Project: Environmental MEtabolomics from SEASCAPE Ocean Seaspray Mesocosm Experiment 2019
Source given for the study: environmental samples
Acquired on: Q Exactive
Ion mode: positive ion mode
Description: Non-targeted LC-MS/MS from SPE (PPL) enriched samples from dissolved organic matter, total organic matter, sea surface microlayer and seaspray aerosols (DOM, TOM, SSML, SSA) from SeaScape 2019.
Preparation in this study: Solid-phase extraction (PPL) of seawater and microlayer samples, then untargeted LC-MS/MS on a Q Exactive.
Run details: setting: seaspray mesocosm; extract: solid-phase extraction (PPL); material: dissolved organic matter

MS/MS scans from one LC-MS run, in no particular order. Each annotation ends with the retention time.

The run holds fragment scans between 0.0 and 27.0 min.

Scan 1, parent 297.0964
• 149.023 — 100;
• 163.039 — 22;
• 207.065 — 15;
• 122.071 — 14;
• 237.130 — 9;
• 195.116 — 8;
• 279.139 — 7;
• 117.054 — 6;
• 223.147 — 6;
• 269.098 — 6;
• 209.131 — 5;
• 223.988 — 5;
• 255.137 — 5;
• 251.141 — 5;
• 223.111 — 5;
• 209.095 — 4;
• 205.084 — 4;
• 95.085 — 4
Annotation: Ion C14H17O7+, likely [M+H]+ of C14H16O7; structure open. Observed at 12.5 min.
Assigned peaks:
207.065 C11H11O4+ (C3H6O3 lost)
163.039 C9H7O3+
149.023 C8H5O3+
117.054 C5H9O3+
95.085 C7H11+

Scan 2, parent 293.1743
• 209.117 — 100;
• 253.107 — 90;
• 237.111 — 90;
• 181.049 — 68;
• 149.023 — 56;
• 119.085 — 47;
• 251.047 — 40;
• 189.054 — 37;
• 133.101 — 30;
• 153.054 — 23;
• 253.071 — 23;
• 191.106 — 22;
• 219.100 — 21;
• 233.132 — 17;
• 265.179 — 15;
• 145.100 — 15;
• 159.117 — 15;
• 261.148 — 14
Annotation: Composition C17H25O4+; not identified further. Observed at 17.7 min.
Assigned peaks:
265.179 C16H25O3+ (CO lost)
261.148 C16H21O3+ (CH4O lost)
237.111 C13H17O4+ (C4H8 lost)
219.100 C13H15O3+ (C4H10O lost)
209.117 C12H17O3+ (C5H8O lost)
191.106 C12H15O2+
181.049 C9H9O4+
159.117 C12H15+
153.054 C8H9O3+
149.023 C8H5O3+
145.100 C11H13+
133.101 C10H13+
119.085 C9H11+

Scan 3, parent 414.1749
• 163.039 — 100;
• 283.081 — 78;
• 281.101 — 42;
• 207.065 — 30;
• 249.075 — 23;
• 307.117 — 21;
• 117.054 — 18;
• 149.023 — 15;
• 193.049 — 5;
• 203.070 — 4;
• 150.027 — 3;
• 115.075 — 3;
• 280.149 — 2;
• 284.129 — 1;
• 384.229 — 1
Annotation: Ion C19H28NO9+, likely [M+NH4]+ of C19H24O9; structure open. Observed at 16.0 min.
Assigned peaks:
307.117 C16H19O6+
283.081 C13H15O7+
281.101 C14H17O6+
249.075 C13H13O5+
207.065 C11H11O4+
203.070 C12H11O3+
193.049 C10H9O4+
163.039 C9H7O3+
149.023 C8H5O3+
117.054 C5H9O3+

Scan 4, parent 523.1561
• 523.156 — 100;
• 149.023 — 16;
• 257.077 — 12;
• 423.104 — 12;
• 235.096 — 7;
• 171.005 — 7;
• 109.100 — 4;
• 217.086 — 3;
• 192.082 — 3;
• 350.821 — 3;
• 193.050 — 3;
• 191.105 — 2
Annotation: Ion C26H28NaO10+, likely [M+Na]+ of C26H28O10; structure open. Observed at 17.1 min.
Assigned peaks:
523.156 C26H28NaO10+ (precursor)
423.104 C21H20NaO8+
257.077 C13H14NaO4+
235.096 C13H15O4+
217.086 C13H13O3+
193.050 C10H9O4+
191.105 C12H15O2+
149.023 C8H5O3+
109.100 C8H13+

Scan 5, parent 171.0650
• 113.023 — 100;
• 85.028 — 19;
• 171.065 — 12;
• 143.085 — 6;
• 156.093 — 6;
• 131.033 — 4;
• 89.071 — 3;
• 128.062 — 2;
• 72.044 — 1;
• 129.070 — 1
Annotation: Composition C8H11O4+; not identified further. Observed at 8.2 min.
Assigned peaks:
171.065 C8H11O4+ (precursor)
131.033 C5H7O4+ (C3H4 lost)
113.023 C5H5O3+ (C3H6O lost)
85.028 C4H5O2+ (C4H6O2 lost)

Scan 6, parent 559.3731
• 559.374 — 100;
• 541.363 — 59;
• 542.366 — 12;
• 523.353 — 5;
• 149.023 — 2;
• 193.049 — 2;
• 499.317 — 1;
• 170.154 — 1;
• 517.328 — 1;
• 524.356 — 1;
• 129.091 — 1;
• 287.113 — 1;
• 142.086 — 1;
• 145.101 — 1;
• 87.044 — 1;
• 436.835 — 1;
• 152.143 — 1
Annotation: Ion formula probably C32H51N2O6+. Observed at 11.4 min.
Assigned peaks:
559.374 C32H51N2O6+ (precursor)
541.363 C32H49N2O5+ (H2O lost)
523.353 C32H47N2O4+ (2 H2O lost)
Ranked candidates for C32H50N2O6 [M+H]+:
CC1CC(C)CC(C)C(O)C(C#N)=CC=CCC(C2CCCC2C(=O)N2CCOCC2)OC(=O)CC(O)C(C)C1 (0.12)
CC1(C)CC(C(CC(=O)O)NC(=O)CON=C2C=C3CCC4C(CCC5(C)C4CCC5(C)O)C3(C)CC2)CCO1 (0.04)
not listed (0.84)

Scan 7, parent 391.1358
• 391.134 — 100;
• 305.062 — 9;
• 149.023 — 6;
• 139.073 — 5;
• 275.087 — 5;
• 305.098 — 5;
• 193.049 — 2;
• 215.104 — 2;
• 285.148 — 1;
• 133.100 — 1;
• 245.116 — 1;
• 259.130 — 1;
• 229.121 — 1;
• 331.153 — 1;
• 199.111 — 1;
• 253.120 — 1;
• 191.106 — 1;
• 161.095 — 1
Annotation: Ion C18H24NaO8+, likely [M+Na]+ of C18H24O8; structure open. Observed at 13.2 min.
Assigned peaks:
391.134 C18H24NaO8+ (precursor)
305.098 C14H18NaO6+ (C4H6O2 lost)
305.062 C13H14NaO7+ (C5H10O lost)
259.130 C14H20NaO3+
253.120 C15H18NaO2+
215.104 C12H16NaO2+
199.111 C14H15O+
193.049 C10H9O4+
191.106 C12H15O2+
161.095 C11H13O+
149.023 C8H5O3+
139.073 C6H12NaO2+
133.100 C10H13+
Ranked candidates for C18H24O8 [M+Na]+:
O=C1OCCOCCOCCOCCOCCOC(=O)c2cccc1c2 (0.12)
O=C1OCCOCCOCCOCCOCCOC(=O)c2ccc1cc2 (0.04)
O=C1OCCOCCOCCOCCOCCOC(=O)c2ccccc21 (in silico) (0.03)
not listed (0.81)

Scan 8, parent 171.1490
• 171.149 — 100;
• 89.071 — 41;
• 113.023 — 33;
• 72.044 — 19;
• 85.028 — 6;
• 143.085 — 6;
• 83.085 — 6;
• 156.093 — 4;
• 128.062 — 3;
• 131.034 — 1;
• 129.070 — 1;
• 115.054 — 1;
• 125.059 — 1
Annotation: Ion C9H19N2O+, likely [M+H]+ of C9H18N2O; structure open. Observed at 8.0 min.
Assigned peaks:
171.149 C9H19N2O+ (precursor)
89.071 C3H9N2O+ (C6H10 lost)
83.085 C6H11+ (C3H8N2O lost)
72.044 C3H6NO+ (C6H13N lost)

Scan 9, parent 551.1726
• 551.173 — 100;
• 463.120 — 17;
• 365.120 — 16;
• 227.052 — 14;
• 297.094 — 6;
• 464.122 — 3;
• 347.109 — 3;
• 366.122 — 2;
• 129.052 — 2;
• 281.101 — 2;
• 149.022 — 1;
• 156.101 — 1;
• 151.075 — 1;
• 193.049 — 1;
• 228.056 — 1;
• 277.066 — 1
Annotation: Ion C24H32NaO13+, likely [M+Na]+ of C24H32O13; structure open. Observed at 10.2 min.
Assigned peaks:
551.173 C24H32NaO13+ (precursor)
463.120 C20H24NaO11+ (C4H8O2 lost)
365.120 C16H22NaO8+
347.109 C16H20NaO7+
297.094 C12H18NaO7+
281.101 C14H17O6+
227.052 C8H12NaO6+
193.049 C10H9O4+
151.075 C9H11O2+
149.022 C8H5O3+
129.052 C4H10NaO3+

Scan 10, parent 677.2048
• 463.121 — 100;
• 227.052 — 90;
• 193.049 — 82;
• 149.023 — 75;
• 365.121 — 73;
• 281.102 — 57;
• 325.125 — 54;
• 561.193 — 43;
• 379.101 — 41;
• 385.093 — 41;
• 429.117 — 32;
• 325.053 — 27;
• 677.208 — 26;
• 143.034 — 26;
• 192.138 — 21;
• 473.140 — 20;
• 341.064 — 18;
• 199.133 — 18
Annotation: Ion C30H38NaO16+, likely [M+Na]+ of C30H38O16; structure open. Observed at 13.8 min.
Assigned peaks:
677.208 C30H38NaO16+ (precursor)
561.193 C26H34NaO12+
473.140 C22H26NaO10+
463.121 C20H24NaO11+
429.117 C22H21O9+
379.101 C18H19O9+
365.121 C16H22NaO8+
341.064 C18H13O7+
325.125 C14H22NaO7+
281.102 C14H17O6+
227.052 C8H12NaO6+
199.133 C11H19O3+
193.049 C10H9O4+
149.023 C8H5O3+
143.034 C6H7O4+

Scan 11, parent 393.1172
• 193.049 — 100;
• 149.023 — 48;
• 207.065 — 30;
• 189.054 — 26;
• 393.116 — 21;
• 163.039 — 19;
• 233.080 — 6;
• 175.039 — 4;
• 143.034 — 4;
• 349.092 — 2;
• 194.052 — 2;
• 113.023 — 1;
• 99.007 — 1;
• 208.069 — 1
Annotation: Ion formula probably C19H21O9+. Observed at 12.2 min.
Assigned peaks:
393.116 C19H21O9+ (precursor)
233.080 C13H13O4+
207.065 C11H11O4+
193.049 C10H9O4+
189.054 C11H9O3+
163.039 C9H7O3+
149.023 C8H5O3+

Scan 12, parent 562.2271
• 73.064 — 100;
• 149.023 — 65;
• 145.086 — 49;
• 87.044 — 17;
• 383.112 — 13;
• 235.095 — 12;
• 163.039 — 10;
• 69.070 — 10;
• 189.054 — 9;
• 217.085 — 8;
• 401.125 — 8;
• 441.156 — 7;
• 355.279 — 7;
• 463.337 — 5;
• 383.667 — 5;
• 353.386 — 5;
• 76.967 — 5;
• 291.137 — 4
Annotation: Ion C28H36NO11+, likely [M+NH4]+ of C28H32O11; structure open. Observed at 18.4 min.
Assigned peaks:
383.112 C21H19O7+
291.137 C20H19O2+
235.095 C13H15O4+
217.085 C13H13O3+
189.054 C11H9O3+
163.039 C9H7O3+
149.023 C8H5O3+
145.086 C7H13O3+
87.044 C4H7O2+
73.064 C4H9O+
69.070 C5H9+

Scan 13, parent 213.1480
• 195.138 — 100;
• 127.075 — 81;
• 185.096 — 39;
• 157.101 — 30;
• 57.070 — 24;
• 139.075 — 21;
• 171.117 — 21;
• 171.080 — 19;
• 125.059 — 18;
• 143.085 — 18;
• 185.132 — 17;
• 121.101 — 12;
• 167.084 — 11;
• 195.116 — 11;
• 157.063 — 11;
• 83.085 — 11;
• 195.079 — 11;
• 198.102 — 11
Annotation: Ion C12H21O3+, likely [M+H]+ of C12H20O3; structure open. Observed at 13.8 min.
Assigned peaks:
195.138 C12H19O2+ (H2O lost)
143.085 C11H11+ (CH10O3 lost)
139.075 C8H11O2+ (C4H10O lost)
127.075 C7H11O2+ (C5H10O lost)
125.059 C7H9O2+ (C5H12O lost)
121.101 C9H13+ (C3H8O3 lost)
83.085 C6H11+
57.070 C4H9+

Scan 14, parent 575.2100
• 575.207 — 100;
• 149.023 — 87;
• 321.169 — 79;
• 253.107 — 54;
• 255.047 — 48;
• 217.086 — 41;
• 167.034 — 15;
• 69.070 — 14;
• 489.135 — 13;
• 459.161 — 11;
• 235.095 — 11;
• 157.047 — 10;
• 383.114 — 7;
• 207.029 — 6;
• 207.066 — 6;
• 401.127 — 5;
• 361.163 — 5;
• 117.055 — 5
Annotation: Ion C27H36NaO12+, likely [M+Na]+ of C27H36O12; structure open. Observed at 17.2 min.
Assigned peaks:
575.207 C27H36NaO12+ (precursor)
489.135 C22H26NaO11+ (C5H10O lost)
459.161 C22H28NaO9+
321.169 C18H25O5+
255.047 C9H12NaO7+
253.107 C13H17O5+
235.095 C13H15O4+
217.086 C13H13O3+
207.029 C10H7O5+
167.034 C8H7O4+
157.047 C5H10NaO4+
149.023 C8H5O3+
117.055 C5H9O3+
69.070 C5H9+

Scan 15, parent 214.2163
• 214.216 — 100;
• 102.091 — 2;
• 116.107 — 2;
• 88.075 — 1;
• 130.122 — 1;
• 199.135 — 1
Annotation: Ion C13H28NO+, likely [M+H]+ of C13H27NO; structure open. Class: Fatty Acyls. Observed at 18.3 min.
Assigned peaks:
214.216 C13H28NO+ (precursor)
130.122 C7H16NO+ (C6H12 lost)
116.107 C6H14NO+ (C7H14 lost)
102.091 C5H12NO+
88.075 C4H10NO+
Ranked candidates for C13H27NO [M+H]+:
N-methyldodecanamide, CCCCCCCCCCCC(=O)NC (0.13)
Tridecanamide, CCCCCCCCCCCCC(N)=O (0.06)
not listed (0.81)

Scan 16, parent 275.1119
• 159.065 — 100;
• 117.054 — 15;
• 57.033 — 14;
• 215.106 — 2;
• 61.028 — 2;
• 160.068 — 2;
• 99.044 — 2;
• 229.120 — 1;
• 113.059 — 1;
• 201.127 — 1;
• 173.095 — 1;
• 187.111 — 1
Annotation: Composition C12H19O7+; not identified further. May be an in-source fragment. Observed at 9.8 min.
Assigned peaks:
159.065 C7H11O4+
117.054 C5H9O3+
57.033 C3H5O+

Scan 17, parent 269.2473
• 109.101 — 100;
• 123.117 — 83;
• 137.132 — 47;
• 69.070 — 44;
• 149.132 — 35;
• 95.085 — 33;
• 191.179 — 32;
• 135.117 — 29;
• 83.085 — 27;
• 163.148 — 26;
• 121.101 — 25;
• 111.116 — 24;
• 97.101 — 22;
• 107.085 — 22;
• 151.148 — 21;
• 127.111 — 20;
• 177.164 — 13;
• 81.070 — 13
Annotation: Ion C17H33O2+, likely [M+H]+ of C17H32O2; structure open. Observed at 19.0 min.
Assigned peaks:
191.179 C14H23+ (C3H10O2 lost)
151.148 C11H19+
137.132 C10H17+
135.117 C10H15+
127.111 C8H15O+
123.117 C9H15+
121.101 C9H13+
111.116 C8H15+
109.101 C8H13+
107.085 C8H11+
97.101 C7H13+
95.085 C7H11+
83.085 C6H11+
81.070 C6H9+
69.070 C5H9+

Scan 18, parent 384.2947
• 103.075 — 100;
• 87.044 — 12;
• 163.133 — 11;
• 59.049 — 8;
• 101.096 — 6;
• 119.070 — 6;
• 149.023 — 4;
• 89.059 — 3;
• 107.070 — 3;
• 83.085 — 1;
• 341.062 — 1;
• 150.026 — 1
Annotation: Ion C18H42NO7+, likely [M+NH4]+ of C18H38O7; structure open. Class: Organooxygen compounds. Observed at 17.2 min.
Assigned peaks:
163.133 C8H19O3+
119.070 C5H11O3+
103.075 C5H11O2+
101.096 C6H13O+
87.044 C4H7O2+
59.049 C3H7O+
Ranked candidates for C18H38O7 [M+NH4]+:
CCCCOCCOCCOCOCOCCOCCOCCCC (in silico) (0.21)
not listed (0.79)

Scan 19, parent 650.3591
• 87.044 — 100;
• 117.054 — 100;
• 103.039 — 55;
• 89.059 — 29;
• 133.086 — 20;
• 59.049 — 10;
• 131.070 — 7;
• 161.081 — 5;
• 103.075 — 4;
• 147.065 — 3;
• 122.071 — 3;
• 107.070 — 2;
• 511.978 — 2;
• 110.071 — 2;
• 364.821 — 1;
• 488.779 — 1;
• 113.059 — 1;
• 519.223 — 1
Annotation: Ion C27H56NO16+, likely [M+NH4]+ of C27H52O16; structure open. Class: Carboxylic acids and derivatives. Observed at 8.6 min.
Assigned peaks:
161.081 C7H13O4+
133.086 C6H13O3+
131.070 C6H11O3+
117.054 C5H9O3+
103.039 C4H7O3+
89.059 C4H9O2+
87.044 C4H7O2+
59.049 C3H7O+
Ranked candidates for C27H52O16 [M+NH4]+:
COC(=O)COCCOCCOCCOCCOCCOCCOCCOCCOCCOCCOCCOCC(=O)O (0.30)
not listed (0.70)

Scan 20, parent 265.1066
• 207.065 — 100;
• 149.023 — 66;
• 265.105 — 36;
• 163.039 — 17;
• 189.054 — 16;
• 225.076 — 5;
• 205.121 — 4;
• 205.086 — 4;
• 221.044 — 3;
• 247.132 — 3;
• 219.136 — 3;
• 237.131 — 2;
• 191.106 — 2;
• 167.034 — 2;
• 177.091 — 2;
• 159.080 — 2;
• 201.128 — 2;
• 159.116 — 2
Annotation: Composition C14H17O5+; not identified further. Observed at 10.8 min.
Assigned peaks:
265.105 C14H17O5+ (precursor)
225.076 C11H13O5+ (C3H4 lost)
207.065 C11H11O4+ (C3H6O lost)
189.054 C11H9O3+ (C3H8O2 lost)
163.039 C9H7O3+
149.023 C8H5O3+

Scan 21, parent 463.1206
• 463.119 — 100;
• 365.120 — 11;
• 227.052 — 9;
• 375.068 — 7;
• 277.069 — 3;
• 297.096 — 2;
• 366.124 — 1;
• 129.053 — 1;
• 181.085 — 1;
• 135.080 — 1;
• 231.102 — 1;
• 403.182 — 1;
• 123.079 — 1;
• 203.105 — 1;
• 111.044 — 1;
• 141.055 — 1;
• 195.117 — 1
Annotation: Ion C20H24NaO11+, likely [M+Na]+ of C20H24O11; structure open. Class: Carboxylic acids and derivatives. Observed at 9.7 min.
Assigned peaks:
463.119 C20H24NaO11+ (precursor)
375.068 C16H16NaO9+ (C4H8O2 lost)
365.120 C16H22NaO8+ (C4H2O3 lost)
297.096 C14H17O7+
277.069 C14H13O6+
231.102 C14H15O3+
227.052 C8H12NaO6+
195.117 C15H15+
181.085 C10H13O3+
141.055 C7H9O3+
135.080 C9H11O+
129.053 C4H10NaO3+
123.079 C8H11O+
111.044 C6H7O2+
Ranked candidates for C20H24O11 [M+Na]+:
O=C(O)C=CC(=O)OCCOCCOC(=O)c1ccccc1C(=O)OCCOCCO (in silico) (0.13)
not listed (0.87)

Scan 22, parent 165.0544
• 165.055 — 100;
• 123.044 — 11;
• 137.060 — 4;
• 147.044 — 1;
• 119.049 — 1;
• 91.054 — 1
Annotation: Composition C9H9O3+; not identified further. Observed at 18.6 min.
Assigned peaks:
165.055 C9H9O3+ (precursor)
147.044 C9H7O2+ (H2O lost)
137.060 C8H9O2+ (CO lost)
123.044 C7H7O2+ (C2H2O lost)
119.049 C8H7O+ (CH2O2 lost)
91.054 C7H7+ (C2H2O3 lost)

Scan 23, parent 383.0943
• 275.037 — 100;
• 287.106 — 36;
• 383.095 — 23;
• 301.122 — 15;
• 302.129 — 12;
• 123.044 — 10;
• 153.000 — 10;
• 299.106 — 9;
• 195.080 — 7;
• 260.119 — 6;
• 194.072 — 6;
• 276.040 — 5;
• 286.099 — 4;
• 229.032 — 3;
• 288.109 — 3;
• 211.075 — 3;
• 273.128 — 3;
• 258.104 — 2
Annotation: Composition C21H19O5S+; not identified further. Class: Benzene and substituted derivatives. Observed at 10.6 min.
Assigned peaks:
383.095 C21H19O5S+ (precursor)
302.129 C21H18O2+•
301.122 C21H17O2+ (H2O3S lost)
299.106 C21H15O2+ (H4O3S lost)
287.106 C20H15O2+ (CH4O3S lost)
275.037 C14H11O4S+
195.080 C14H11O+
153.000 C7H5O2S+
123.044 C7H7O2+

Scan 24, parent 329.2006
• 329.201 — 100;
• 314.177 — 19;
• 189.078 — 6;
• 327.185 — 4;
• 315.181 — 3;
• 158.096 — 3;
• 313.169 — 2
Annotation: Ion formula probably C23H25N2+. Observed at 14.2 min.
Assigned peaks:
329.201 C23H25N2+ (precursor)
314.177 C22H22N2+•
313.169 C22H21N2+ (CH4 lost)
158.096 C11H12N+

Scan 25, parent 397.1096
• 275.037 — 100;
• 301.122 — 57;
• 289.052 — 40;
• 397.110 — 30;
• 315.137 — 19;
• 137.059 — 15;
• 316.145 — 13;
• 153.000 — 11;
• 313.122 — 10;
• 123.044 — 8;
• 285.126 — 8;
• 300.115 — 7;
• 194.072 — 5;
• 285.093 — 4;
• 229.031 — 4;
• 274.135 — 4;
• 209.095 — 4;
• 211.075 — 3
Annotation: Composition C22H21O5S+; not identified further. Observed at 13.8 min.
Assigned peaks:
397.110 C22H21O5S+ (precursor)
316.145 C22H20O2+•
315.137 C22H19O2+ (H2O3S lost)
313.122 C22H17O2+ (H4O3S lost)
301.122 C21H17O2+ (CH4O3S lost)
289.052 C15H13O4S+
285.126 C21H17O+
285.093 C17H17O2S+
275.037 C14H11O4S+
229.031 C13H9O2S+
153.000 C7H5O2S+
137.059 C8H9O2+
123.044 C7H7O2+

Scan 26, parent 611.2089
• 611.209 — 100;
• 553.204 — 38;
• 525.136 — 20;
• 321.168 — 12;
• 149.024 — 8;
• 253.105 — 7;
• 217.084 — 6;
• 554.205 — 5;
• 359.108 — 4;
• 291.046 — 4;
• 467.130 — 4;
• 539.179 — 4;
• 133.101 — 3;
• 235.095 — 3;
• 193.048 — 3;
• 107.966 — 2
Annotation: Ion C30H36NaO12+, likely [M+Na]+ of C30H36O12; structure open. Observed at 17.5 min.
Assigned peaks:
611.209 C30H36NaO12+ (precursor)
553.204 C28H34NaO10+ (C2H2O2 lost)
467.130 C23H24NaO9+
321.168 C18H25O5+
291.046 C12H12NaO7+
235.095 C13H15O4+
193.048 C10H9O4+
149.024 C8H5O3+
133.101 C10H13+
